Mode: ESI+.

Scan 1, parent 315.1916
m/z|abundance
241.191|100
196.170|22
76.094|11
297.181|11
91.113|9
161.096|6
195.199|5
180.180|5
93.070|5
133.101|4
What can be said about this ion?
C15H27N2O5+ fits the precursor and fragments; [M+H]+ of C15H26N2O5. Structure not assigned. It comes off at 173 s.
Annotated peaks: 93.070 C7H9+ | 133.101 C10H13+ | 161.096 C11H13O+ | 196.170 C12H22NO+ | 241.191 C13H25N2O2+ (loss of C2H2O3) | 297.181 C15H25N2O4+ (loss of H2O)

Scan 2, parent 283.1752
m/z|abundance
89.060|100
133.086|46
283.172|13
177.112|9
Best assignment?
Level 2: Hexaethylene glycol | C12H26O7 | [M+H]+ | O(CCO)CCOCCOCCOCCOCCO. It comes off at 177 s.
Annotated peaks: 89.060 C4H9O2+ | 133.086 C6H13O3+ | 177.112 C8H17O4+ | 283.172 C12H27O7+ (precursor)

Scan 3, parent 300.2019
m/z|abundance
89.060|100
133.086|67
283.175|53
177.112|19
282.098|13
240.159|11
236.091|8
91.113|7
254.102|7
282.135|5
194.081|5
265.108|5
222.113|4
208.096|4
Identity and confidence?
The ion is C12H30NO7+. This ion alone may not settle the call. Confidence 0.95. It comes off at 180 s.
Annotated peaks: 89.060 C4H9O2+ | 133.086 C6H13O3+ | 283.175 C12H27O7+ (loss of NH3)

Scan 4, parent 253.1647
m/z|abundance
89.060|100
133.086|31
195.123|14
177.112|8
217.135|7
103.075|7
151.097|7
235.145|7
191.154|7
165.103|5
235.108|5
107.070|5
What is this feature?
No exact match. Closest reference: Tetraethyleneglycol monobutyl ether, CCCCOCCOCCOCCOCCO ([M+H]+ 251.1853), shifted by +1.9793 (+O -CH2). Likely C11H24O6, observed as [M+H]+. The formula is firmer than the structure. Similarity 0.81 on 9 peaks. It comes off at 181 s.
Annotated peaks: 89.060 C4H9O2+ | 103.075 C5H11O2+ | 107.070 C4H11O3+ | 133.086 C6H13O3+ | 151.097 C6H15O4+ | 177.112 C8H17O4+ (loss of C3H8O2) | 195.123 C8H19O5+ (loss of C3H6O)

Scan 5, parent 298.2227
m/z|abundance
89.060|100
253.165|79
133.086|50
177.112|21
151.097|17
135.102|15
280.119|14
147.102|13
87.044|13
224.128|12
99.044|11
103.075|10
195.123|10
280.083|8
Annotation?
Likely formula C13H28O6 ([M+NH4]+, ion C13H32NO6+). Likely class: Organooxygen compounds. Confidence 0.91. It comes off at 184 s.
Annotated peaks: 87.044 C4H7O2+ | 89.060 C4H9O2+ | 99.044 C5H7O2+ | 103.075 C5H11O2+ | 133.086 C6H13O3+ | 135.102 C6H15O3+ | 147.102 C7H15O3+ | 151.097 C6H15O4+ | 195.123 C8H19O5+ | 253.165 C11H25O6+ (loss of C2H7N)

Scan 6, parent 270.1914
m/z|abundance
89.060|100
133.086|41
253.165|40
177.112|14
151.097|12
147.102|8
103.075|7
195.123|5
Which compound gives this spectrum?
Likely formula C11H24O6 ([M+NH4]+, ion C11H28NO6+). Likely class: Organooxygen compounds. Confidence 0.99. It comes off at 184 s.
Annotated peaks: 89.060 C4H9O2+ | 103.075 C5H11O2+ | 133.086 C6H13O3+ | 147.102 C7H15O3+ | 151.097 C6H15O4+ | 177.112 C8H17O4+ (loss of C3H11NO2) | 195.123 C8H19O5+ (loss of C3H9NO) | 253.165 C11H25O6+ (loss of NH3)
Ranked candidates for C11H24O6 [M+NH4]+: CC(CO)OCCOCCOCCOCCO (in silico), p=10% | CC(O)COCCOCCOCCOCCO, p=10% | 2,5,8,11,14-Pentaoxahexadecan-16-ol, COCCOCCOCCOCCOCCO, p=7% | not listed, p=73%

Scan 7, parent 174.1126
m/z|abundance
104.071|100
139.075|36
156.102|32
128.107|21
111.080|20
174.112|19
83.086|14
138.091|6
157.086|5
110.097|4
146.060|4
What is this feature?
The ion is C8H16NO3+. Confidence 1.00. It comes off at 185 s.
Annotated peaks: 83.086 C6H11+ (loss of C2H5NO3) | 104.071 C4H10NO2+ (loss of C4H6O) | 110.097 C7H12N+ (loss of CH2O2 + H2O) | 111.080 C7H11O+ (loss of CH5NO2) | 128.107 C7H14NO+ (loss of CH2O2) | 138.091 C8H12NO+ (loss of 2 H2O) | 139.075 C8H11O2+ (loss of H2O + NH3) | 156.102 C8H14NO2+ (loss of H2O) | 157.086 C8H13O3+ (loss of NH3) | 174.112 C8H16NO3+ (precursor)

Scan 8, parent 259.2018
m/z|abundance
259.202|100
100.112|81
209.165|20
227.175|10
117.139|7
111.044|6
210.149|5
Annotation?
Likely formula C13H26N2O3 ([M+H]+, ion C13H27N2O3+). Likely class: Fatty Acyls. Confidence 0.99. It comes off at 190 s.
Annotated peaks: 100.112 C6H14N+ | 111.044 C6H7O2+ | 117.139 C6H17N2+ | 209.165 C12H21N2O+ (loss of CH6O2) | 210.149 C12H20NO2+ (loss of CH7NO) | 227.175 C12H23N2O2+ (loss of CH4O) | 259.202 C13H27N2O3+ (precursor)
Ranked candidates for C13H26N2O3 [M+H]+: methyl 6-(6-aminohexylamino)-6-oxohexanoate, COC(=O)CCCCC(=O)NCCCCCCN, p=45% | 7-(6-aminohexylamino)-7-oxoheptanoic acid, NCCCCCCNC(=O)CCCCCC(=O)O, p=18% | not listed, p=37%

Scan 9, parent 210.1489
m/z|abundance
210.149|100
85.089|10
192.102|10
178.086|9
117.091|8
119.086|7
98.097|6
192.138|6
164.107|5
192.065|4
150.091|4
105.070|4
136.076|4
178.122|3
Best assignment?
The ion is C12H20NO2+. Confidence 1.00. It comes off at 192 s.
Annotated peaks: 98.097 C6H12N+ | 105.070 C8H9+ | 117.091 C6H13O2+ (loss of C6H7N) | 119.086 C9H11+ (loss of C3H9NO2) | 136.076 C8H10NO+ (loss of C4H10O) | 150.091 C9H12NO+ (loss of C3H8O) | 164.107 C10H14NO+ (loss of C2H6O) | 192.138 C12H18NO+ (loss of H2O) | 210.149 C12H20NO2+ (precursor)

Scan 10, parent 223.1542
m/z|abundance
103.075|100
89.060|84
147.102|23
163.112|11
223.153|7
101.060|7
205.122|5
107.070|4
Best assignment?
The ion is C10H23O5+. Likely class: Organooxygen compounds. Confidence 1.00. It comes off at 195 s.
Annotated peaks: 89.060 C4H9O2+ | 101.060 C5H9O2+ | 103.075 C5H11O2+ | 107.070 C4H11O3+ | 147.102 C7H15O3+ (loss of C3H8O2) | 223.153 C10H23O5+ (precursor)

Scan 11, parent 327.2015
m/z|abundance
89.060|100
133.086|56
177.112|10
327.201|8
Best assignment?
The ion is C14H31O8+. Likely class: Organooxygen compounds. Confidence 1.00. It comes off at 196 s.
Annotated peaks: 89.060 C4H9O2+ | 133.086 C6H13O3+ | 177.112 C8H17O4+ | 327.201 C14H31O8+ (precursor)

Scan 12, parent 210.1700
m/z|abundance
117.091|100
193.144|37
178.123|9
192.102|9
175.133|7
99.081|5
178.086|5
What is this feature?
Likely formula C9H20O4 ([M+NH4]+, ion C9H24NO4+). Likely class: Organooxygen compounds. Confidence 0.96. It comes off at 200 s.
Annotated peaks: 99.081 C6H11O+ | 117.091 C6H13O2+ (loss of C3H11NO2) | 175.133 C9H19O3+ (loss of H2O + NH3) | 193.144 C9H21O4+ (loss of NH3)
Ranked candidates for C9H20O4 [M+NH4]+: 1-[2-(2-hydroxypropoxy)propoxy]propan-2-ol, CC(O)COCC(C)OCC(C)O, p=12% | 3-[3-(3-hydroxypropoxy)propoxy]propan-1-ol, OCCCOCCCOCCCO, p=8% | not listed, p=80%

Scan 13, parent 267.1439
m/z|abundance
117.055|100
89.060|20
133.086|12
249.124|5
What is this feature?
Likely formula C11H22O7 ([M+H]+, ion C11H23O7+). Likely class: Carboxylic acids and derivatives. Confidence 1.00. It comes off at 201 s.
Annotated peaks: 89.060 C4H9O2+ | 117.055 C5H9O3+ | 133.086 C6H13O3+
Ranked candidates for C11H22O7 [M+H]+: COC(=O)COCCOCCOCCOCCO, p=22% | not listed, p=78%

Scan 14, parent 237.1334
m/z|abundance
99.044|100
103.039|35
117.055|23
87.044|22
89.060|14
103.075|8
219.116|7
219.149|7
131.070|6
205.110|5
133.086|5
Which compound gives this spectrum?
Likely formula C10H20O6 ([M+H]+, ion C10H21O6+). Likely class: Carboxylic acids and derivatives. Confidence 0.94. It comes off at 202 s.
Annotated peaks: 87.044 C4H7O2+ | 89.060 C4H9O2+ | 99.044 C5H7O2+ | 103.039 C4H7O3+ | 103.075 C5H11O2+ | 117.055 C5H9O3+ | 131.070 C6H11O3+ | 133.086 C6H13O3+
Ranked candidates for C10H20O6 [M+H]+: methyl 3-[2-[2-(2-hydroxyethoxy)ethoxy]ethoxy]propanoate, COC(=O)CCOCCOCCOCCO, p=7% | COCCOC(=O)CCOCCOCCO (in silico), p=4% | not listed, p=89%

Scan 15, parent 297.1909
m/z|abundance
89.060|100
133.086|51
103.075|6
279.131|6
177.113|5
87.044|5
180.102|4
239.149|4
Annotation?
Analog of Tetraethyleneglycol monobutyl ether (CCCCOCCOCCOCCOCCO); mass difference +46.0055, +CH2O2. Ion C13H29O7+, neutral C13H28O7. The scaffold is a hypothesis. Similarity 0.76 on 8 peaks. It comes off at 207 s.
Annotated peaks: 87.044 C4H7O2+ | 89.060 C4H9O2+ | 103.075 C5H11O2+ | 133.086 C6H13O3+ | 177.113 C8H17O4+

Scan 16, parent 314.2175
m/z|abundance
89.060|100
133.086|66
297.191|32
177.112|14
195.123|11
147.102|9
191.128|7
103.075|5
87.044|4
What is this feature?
Likely formula C13H28O7 ([M+NH4]+, ion C13H32NO7+). Likely class: Organooxygen compounds. Confidence 1.00. It comes off at 209 s.
Annotated peaks: 87.044 C4H7O2+ | 89.060 C4H9O2+ | 103.075 C5H11O2+ | 133.086 C6H13O3+ | 147.102 C7H15O3+ | 195.123 C8H19O5+ | 297.191 C13H29O7+ (loss of NH3)
Ranked candidates for C13H28O7 [M+NH4]+: hexaethylene glycol monomethyl ether, COCCOCCOCCOCCOCCOCCO, p=30% | OCCCOCCOCCOCCOCCOCCO, p=25% | CC(O)COCCOCCOCCOCCOCCO, p=7% | not listed, p=38%

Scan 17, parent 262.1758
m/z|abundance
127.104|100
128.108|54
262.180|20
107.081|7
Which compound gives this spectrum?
Unassigned. It comes off at 210 s.

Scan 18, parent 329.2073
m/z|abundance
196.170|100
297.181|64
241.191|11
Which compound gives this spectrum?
Formula C16H28N2O5 ([M+H]+), rings plus double bonds: 4. No structure assigned. It comes off at 213 s.
Annotated peaks: 196.170 C12H22NO+ | 241.191 C13H25N2O2+ (loss of C3H4O3) | 297.181 C15H25N2O4+ (loss of CH4O)

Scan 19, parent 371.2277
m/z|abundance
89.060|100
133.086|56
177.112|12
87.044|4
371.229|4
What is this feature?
The ion is C16H35O9+. Confidence 0.99. It comes off at 218 s.
Annotated peaks: 87.044 C4H7O2+ | 89.060 C4H9O2+ | 133.086 C6H13O3+ | 177.112 C8H17O4+ | 371.229 C16H35O9+ (precursor)

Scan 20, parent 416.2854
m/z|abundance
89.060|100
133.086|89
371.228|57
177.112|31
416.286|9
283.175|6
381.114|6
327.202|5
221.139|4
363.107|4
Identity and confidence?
Likely formula C18H38O9 ([M+NH4]+, ion C18H42NO9+). Likely class: Organooxygen compounds. Confidence 0.96. It comes off at 218 s.
Annotated peaks: 89.060 C4H9O2+ | 133.086 C6H13O3+ | 177.112 C8H17O4+ | 221.139 C10H21O5+ | 283.175 C12H27O7+ | 327.202 C14H31O8+ (loss of C4H11NO) | 371.228 C16H35O9+ (loss of C2H7N) | 416.286 C18H42NO9+ (precursor)

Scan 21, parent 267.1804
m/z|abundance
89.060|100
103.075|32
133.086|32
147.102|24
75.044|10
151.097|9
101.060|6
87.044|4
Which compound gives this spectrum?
The ion is C12H27O6+. Likely class: Organooxygen compounds. Confidence 0.99. It comes off at 221 s.
Annotated peaks: 75.044 C3H7O2+ | 87.044 C4H7O2+ | 89.060 C4H9O2+ | 101.060 C5H9O2+ | 103.075 C5H11O2+ | 133.086 C6H13O3+ | 147.102 C7H15O3+ | 151.097 C6H15O4+

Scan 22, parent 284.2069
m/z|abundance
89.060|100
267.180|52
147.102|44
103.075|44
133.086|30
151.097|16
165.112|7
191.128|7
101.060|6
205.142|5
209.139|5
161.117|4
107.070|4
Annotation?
Likely formula C12H26O6 ([M+NH4]+, ion C12H30NO6+). Confidence 0.97. It comes off at 221 s.
Annotated peaks: 89.060 C4H9O2+ | 101.060 C5H9O2+ | 103.075 C5H11O2+ | 107.070 C4H11O3+ | 133.086 C6H13O3+ | 147.102 C7H15O3+ | 151.097 C6H15O4+ | 165.112 C7H17O4+ | 191.128 C9H19O4+ (loss of C3H11NO2) | 209.139 C9H21O5+ (loss of C3H9NO) | 267.180 C12H27O6+ (loss of NH3)
Ranked candidates for C12H26O6 [M+NH4]+: CC(CO)OCC(C)OCCOCCOCCO (in silico), p=5% | CC(O)COC(C)COCCOCCOCCO (in silico), p=5% | COCCOCCOCCOCCOC(C)CO, p=3% | not listed, p=87%

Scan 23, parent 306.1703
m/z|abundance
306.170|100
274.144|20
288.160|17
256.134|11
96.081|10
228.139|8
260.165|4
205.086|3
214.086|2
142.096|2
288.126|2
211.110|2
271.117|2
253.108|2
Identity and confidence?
Likely formula C17H23NO4 ([M+H]+, ion C17H24NO4+). Confidence 0.88. It comes off at 223 s.
Annotated peaks: 96.081 C6H10N+ | 205.086 C12H13O3+ | 228.139 C15H18NO+ (loss of C2H6O3) | 256.134 C16H18NO2+ (loss of CH6O2) | 260.165 C16H22NO2+ (loss of CH2O2) | 274.144 C16H20NO3+ (loss of CH4O) | 288.160 C17H22NO3+ (loss of H2O) | 306.170 C17H24NO4+ (precursor)

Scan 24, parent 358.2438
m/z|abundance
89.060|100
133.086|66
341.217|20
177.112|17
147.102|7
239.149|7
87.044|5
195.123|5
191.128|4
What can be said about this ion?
Likely formula C15H32O8 ([M+NH4]+, ion C15H36NO8+). Likely class: Organooxygen compounds. Confidence 1.00. It comes off at 227 s.
Annotated peaks: 87.044 C4H7O2+ | 89.060 C4H9O2+ | 133.086 C6H13O3+ | 147.102 C7H15O3+ | 177.112 C8H17O4+ | 191.128 C9H19O4+ | 195.123 C8H19O5+ | 239.149 C10H23O6+ | 341.217 C15H33O8+ (loss of NH3)
Ranked candidates for C15H32O8 [M+NH4]+: COCCOCCOCCOCCOCCOCCOCCO, p=30% | OCCCOCCOCCOCCOCCOCCOCCO, p=19% | CC(O)COCCOCCOCCOCCOCCOCCO, p=17% | CC(CO)OCCOCCOCCOCCOCCOCCO (in silico), p=3% | not listed, p=31%

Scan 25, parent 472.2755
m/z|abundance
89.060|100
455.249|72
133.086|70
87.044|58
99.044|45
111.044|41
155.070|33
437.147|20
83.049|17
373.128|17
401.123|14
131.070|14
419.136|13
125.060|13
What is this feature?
Likely formula C20H38O11 ([M+NH4]+, ion C20H42NO11+). Confidence 0.92. It comes off at 230 s.
Annotated peaks: 83.049 C5H7O+ | 87.044 C4H7O2+ | 89.060 C4H9O2+ | 99.044 C5H7O2+ | 111.044 C6H7O2+ | 125.060 C7H9O2+ | 131.070 C6H11O3+ | 133.086 C6H13O3+ | 155.070 C8H11O3+ | 455.249 C20H39O11+ (loss of NH3)
Ranked candidates for C20H38O11 [M+NH4]+: OCCOCCOCCOCCOC1COC2C(OCCOCCOCCO)COC12 (in silico), p=12% | OCCOCCOCCOCCOC=COC=COCCOCCOCCOCCO (in silico), p=3% | not listed, p=85%

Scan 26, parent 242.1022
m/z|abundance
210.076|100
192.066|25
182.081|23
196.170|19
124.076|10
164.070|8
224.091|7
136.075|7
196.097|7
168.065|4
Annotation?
Likely formula C11H15NO5 ([M+H]+, ion C11H16NO5+). Confidence 0.87. It comes off at 231 s.
Annotated peaks: 124.076 C7H10NO+ | 136.075 C8H10NO+ | 164.070 C9H10NO2+ (loss of C2H6O3) | 168.065 C8H10NO3+ (loss of C3H6O2) | 182.081 C9H12NO3+ (loss of C2H4O2) | 192.066 C10H10NO3+ (loss of CH6O2) | 196.097 C10H14NO3+ (loss of CH2O2) | 210.076 C10H12NO4+ (loss of CH4O) | 224.091 C11H14NO4+ (loss of H2O)

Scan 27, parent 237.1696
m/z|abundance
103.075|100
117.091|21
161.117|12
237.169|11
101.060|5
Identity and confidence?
The ion is C11H25O5+. Likely class: Organooxygen compounds. Confidence 1.00. It comes off at 232 s.
Annotated peaks: 101.060 C5H9O2+ | 103.075 C5H11O2+ | 117.091 C6H13O2+ | 161.117 C8H17O3+ (loss of C3H8O2) | 237.169 C11H25O5+ (precursor)

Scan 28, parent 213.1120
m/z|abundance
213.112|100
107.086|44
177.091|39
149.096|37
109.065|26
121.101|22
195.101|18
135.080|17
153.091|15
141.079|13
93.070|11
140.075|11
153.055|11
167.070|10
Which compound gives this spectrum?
Likely formula C11H16O4 ([M+H]+, ion C11H17O4+). Confidence 0.92. It comes off at 232 s.
Annotated peaks: 93.070 C7H9+ | 107.086 C8H11+ | 109.065 C7H9O+ | 121.101 C9H13+ (loss of C2H4O4) | 135.080 C9H11O+ (loss of C2H6O3) | 149.096 C10H13O+ (loss of CH2O2 + H2O) | 153.055 C8H9O3+ (loss of C3H8O) | 153.091 C9H13O2+ (loss of C2H4O2) | 167.070 C9H11O3+ (loss of C2H6O) | 177.091 C11H13O2+ (loss of 2 H2O) | 195.101 C11H15O3+ (loss of H2O) | 213.112 C11H17O4+ (precursor)

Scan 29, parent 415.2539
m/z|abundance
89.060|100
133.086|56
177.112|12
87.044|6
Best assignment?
Tentative: Nonaethylene glycol (C18H38O10, [M+H]+), OCCOCCOCCOCCOCCOCCOCCOCCOCCO, or a close isomer. It comes off at 233 s.
Annotated peaks: 87.044 C4H7O2+ | 89.060 C4H9O2+ | 133.086 C6H13O3+ | 177.112 C8H17O4+

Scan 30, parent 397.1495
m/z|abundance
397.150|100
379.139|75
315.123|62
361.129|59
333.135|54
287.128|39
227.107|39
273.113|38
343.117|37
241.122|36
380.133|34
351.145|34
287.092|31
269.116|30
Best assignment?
Likely formula C19H24O9 ([M+H]+, ion C19H25O9+). Confidence 0.96. It comes off at 236 s.
Annotated peaks: 227.107 C15H15O2+ | 241.122 C16H17O2+ | 273.113 C16H17O4+ | 287.092 C16H15O5+ | 287.128 C17H19O4+ | 315.123 C18H19O5+ (loss of CH6O4) | 343.117 C19H19O6+ (loss of 3 H2O) | 351.145 C18H23O7+ (loss of CH2O2) | 361.129 C19H21O7+ (loss of 2 H2O) | 379.139 C19H23O8+ (loss of H2O) | 397.150 C19H25O9+ (precursor)

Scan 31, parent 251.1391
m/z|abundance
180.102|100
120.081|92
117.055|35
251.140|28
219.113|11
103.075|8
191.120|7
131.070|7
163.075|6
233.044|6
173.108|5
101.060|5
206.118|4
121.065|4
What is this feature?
Likely formula C13H18N2O3 ([M+H]+, ion C13H19N2O3+). Likely class: Carboxylic acids and derivatives. Confidence 0.97. It comes off at 237 s.
Annotated peaks: 101.060 C5H9O2+ | 103.075 C5H11O2+ | 117.055 C5H9O3+ | 120.081 C8H10N+ | 121.065 C8H9O+ | 131.070 C6H11O3+ | 163.075 C10H11O2+ (loss of C3H8N2O) | 173.108 C11H13N2+ (loss of C2H6O3) | 180.102 C10H14NO2+ (loss of C3H5NO) | 206.118 C12H16NO2+ (loss of CH3NO) | 219.113 C12H15N2O2+ (loss of CH4O) | 251.140 C13H19N2O3+ (precursor)

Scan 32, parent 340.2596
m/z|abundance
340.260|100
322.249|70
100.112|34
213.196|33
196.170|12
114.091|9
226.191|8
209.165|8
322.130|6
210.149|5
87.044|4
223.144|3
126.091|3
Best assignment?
Likely formula C18H33N3O3 ([M+H]+, ion C18H34N3O3+). Likely class: Lactams. Confidence 0.92. It comes off at 240 s.
Annotated peaks: 87.044 C4H7O2+ | 100.112 C6H14N+ | 114.091 C6H12NO+ | 126.091 C7H12NO+ | 196.170 C12H22NO+ | 209.165 C12H21N2O+ | 210.149 C12H20NO2+ | 213.196 C12H25N2O+ | 223.144 C12H19N2O2+ | 226.191 C12H24N3O+ | 322.249 C18H32N3O2+ (loss of H2O) | 340.260 C18H34N3O3+ (precursor)
Ranked candidates for C18H33N3O3 [M+H]+: O=C1CCCCCNC(=O)CCCCC(=O)NCCCCCCN1 (in silico), p=17% | O=C1CCCCCNC(=O)CCCCCNC(=O)CCCCCN1, p=12% | not listed, p=71%

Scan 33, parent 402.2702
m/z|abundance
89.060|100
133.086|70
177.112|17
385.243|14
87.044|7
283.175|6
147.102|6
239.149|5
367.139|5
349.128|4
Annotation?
Likely formula C17H36O9 ([M+NH4]+, ion C17H40NO9+). Likely class: Organooxygen compounds. Confidence 0.99. It comes off at 242 s.
Annotated peaks: 87.044 C4H7O2+ | 89.060 C4H9O2+ | 133.086 C6H13O3+ | 147.102 C7H15O3+ | 177.112 C8H17O4+ | 239.149 C10H23O6+ | 283.175 C12H27O7+ | 385.243 C17H37O9+ (loss of NH3)

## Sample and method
Source given for the study: environmental samples
MS platform: Q Exactive
Preparation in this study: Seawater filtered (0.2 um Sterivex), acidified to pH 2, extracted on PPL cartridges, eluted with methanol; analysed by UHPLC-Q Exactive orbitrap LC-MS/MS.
Sample: material: seawater dissolved organic matter extract; time: initial; extract: PPL solid-phase extraction, methanol eluate; setting: dark incubation experiment
Title: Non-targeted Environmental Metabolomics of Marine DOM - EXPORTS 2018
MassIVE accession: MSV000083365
